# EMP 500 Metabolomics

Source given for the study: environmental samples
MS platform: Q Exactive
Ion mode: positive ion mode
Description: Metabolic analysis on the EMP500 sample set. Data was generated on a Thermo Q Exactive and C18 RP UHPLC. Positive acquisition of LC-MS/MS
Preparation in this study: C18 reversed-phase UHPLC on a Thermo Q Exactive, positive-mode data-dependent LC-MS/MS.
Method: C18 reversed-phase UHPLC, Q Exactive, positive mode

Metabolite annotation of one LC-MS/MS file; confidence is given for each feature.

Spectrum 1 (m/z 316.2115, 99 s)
strong (>30%): 102.0913 [C5H12NO+] 316.2115 [C16H30NO5+ (precursor)]
medium (5-30%): 123.1168 [C9H15+ loss of C7H15NO5] 62.0604 [C2H8NO+] 81.0700 [C6H9+]
weak (<5%): 115.0389 [C5H7O3+] 128.1069 84.0808 103.0946 184.1694 133.0495
Annotation: Likely formula C16H29NO5 ([M+H]+, ion C16H30NO5+). Class: Fatty Acyls.
Possible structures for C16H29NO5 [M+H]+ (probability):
- 0.11 COC(=O)CCC(=O)OCCN1C(C)(C)CC(O)CC1(C)C
- 0.03 CC1(C)CC(OC(=O)CCCC(=O)O)CC(C)(C)N1CCO (in silico)
- 0.03 COC(=O)CCC(=O)OC1CC(C)(C)N(CCO)C(C)(C)C1 (in silico)
- 0.83 not listed

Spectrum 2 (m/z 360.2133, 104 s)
strong (>30%): 86.0965 [C5H12N+] 215.1392 [C10H19N2O3+ loss of C6H11NO3] 72.0810 [C4H10N+]
medium (5-30%): 243.1338 [C11H19N2O4+ loss of C5H11NO2] 229.1183 [C10H17N2O4+ loss of C6H13NO2] 261.1443 [C11H21N2O5+ loss of C5H9NO] 132.1019 [C6H14NO2+] 183.1129 [C9H15N2O2+ loss of C7H15NO4] 118.0863 [C5H12NO2+] 360.2108 [C16H30N3O6+ (precursor)] 102.0550 [C4H8NO2+]
weak (<5%): 70.0654 [C4H8N+] 84.0445 [C4H6NO+] 247.1293 [C10H19N2O5+ loss of C6H11NO] 117.1022 228.1345 116.0707 69.0702 211.1077 198.1125 242.1501 87.0998 197.1284 244.1155 130.0500 217.1368 216.1426 136.0758 194.0816 244.1385 170.1171 55.0547 131.1177 169.1336 73.0844 158.1177
Annotation: Likely formula C16H29N3O6 ([M+H]+, ion C16H30N3O6+).
Possible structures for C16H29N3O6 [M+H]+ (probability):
- 0.43 Ile-Glu-Val, CCC(C)C(N)C(=O)NC(CCC(=O)O)C(=O)NC(C(=O)O)C(C)C
- 0.09 Leu-Glu-Val, CC(C)CC(N)C(=O)NC(CCC(=O)O)C(=O)NC(C(=O)O)C(C)C
- 0.48 not listed

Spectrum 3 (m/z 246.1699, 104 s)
strong (>30%): 184.1333 [C10H18NO2+ loss of C2H6O2] 210.1489 [C12H20NO2+ loss of 2 H2O] 228.1594 [C12H22NO3+ loss of H2O] 60.0448 [C2H6NO+ loss of C10H18O3] 182.1540 [C11H20NO+ loss of CH2O2 + H2O] 211.1331 [C12H19O3+ loss of H2O + NH3] 86.0965 [C5H12N+ loss of C7H12O4]
medium (5-30%): 166.1227 [C10H16NO+ loss of C2H8O3] 70.0654 [C4H8N+ loss of C8H16O4] 72.0446 [C3H6NO+ loss of C9H18O3] 193.1223 [C12H17O2+ loss of 2 H2O + NH3] 246.1697 [C12H24NO4+ (precursor)] 200.1646 [C11H22NO2+ loss of CH2O2] 72.0810 [C4H10N+ loss of C8H14O4] 56.0499 [C3H6N+ loss of C9H18O4] 88.0393 [C3H6NO2+ loss of C9H18O2] 175.1115 [C12H15O+ loss of H9NO3] 149.0959 [C10H13O+ loss of C2H11NO3] 144.0656 [C6H10NO3+ loss of C6H14O] 81.0700 [C6H9+ loss of C6H15NO4] 147.1168 [C11H15+ loss of CH9NO4] 121.1011 [C9H13+ loss of C3H11NO4]
weak (<5%): 211.1521 187.0866 130.0863 [C6H12NO2+ loss of C6H12O2] 202.1437 [C10H20NO3+ loss of C2H4O] 185.1369 138.1277 [C9H16N+ loss of C3H8O4] 84.0809 [C5H10N+ loss of C7H14O4] 93.0698 [C7H9+ loss of C5H15NO4] 157.1013 98.0599 133.1010 192.1383 69.0702 95.0856
Annotation: Composition C12H24NO4+; not identified further.

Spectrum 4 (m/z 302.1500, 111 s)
strong (>30%): 159.0918 [C10H11N2+ loss of C6H9NO3] 285.1230 [C16H17N2O3+ loss of NH3]
medium (5-30%): 70.0654 170.0600 [C11H8NO+ loss of C5H12N2O2] 116.0706 114.0550 132.0808 [C9H10N+ loss of C7H10N2O3] 144.0808 [C10H10N+ loss of C6H10N2O3] 130.0651 232.1162 86.0965 302.1489 [C16H20N3O3+ (precursor)] 171.0766 172.0754 160.0952 257.1277 [C15H17N2O2+ loss of CH3NO]
weak (<5%): 84.0808 286.1278 256.0964 231.1128 125.0709 72.0811 130.0503 121.0648 214.1062 233.1187 130.0859 112.0756 132.1017 284.9636 188.0703 128.0707 171.0630 158.1178 239.1174 160.0763
Annotation: Level 3: C16H19N3O3 | [M+H]+ | trp-pro or isomer | NC(Cc1c[nH]c2ccccc12)C(=O)N1CCCC1C(=O)O

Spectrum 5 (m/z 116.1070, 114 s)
strong (>30%): 116.1070 [C6H14NO+ (precursor)] 60.0448 [C2H6NO+ loss of C4H8]
medium (5-30%): 57.0703 [C4H9+ loss of C2H5NO] 74.0603 [C3H8NO+ loss of C3H6] 71.0858 [C5H11+ loss of CH3NO] 88.0758 [C4H10NO+ loss of C2H4] 70.0654 [C4H8N+ loss of C2H6O]
weak (<5%): 56.9652 99.0804 [C6H11O+ loss of NH3] 71.0494 57.0340 98.0964 86.0601 69.0703 72.0810 74.0966 55.0547 81.0701
Annotation: Composition C6H14NO+; not identified further.
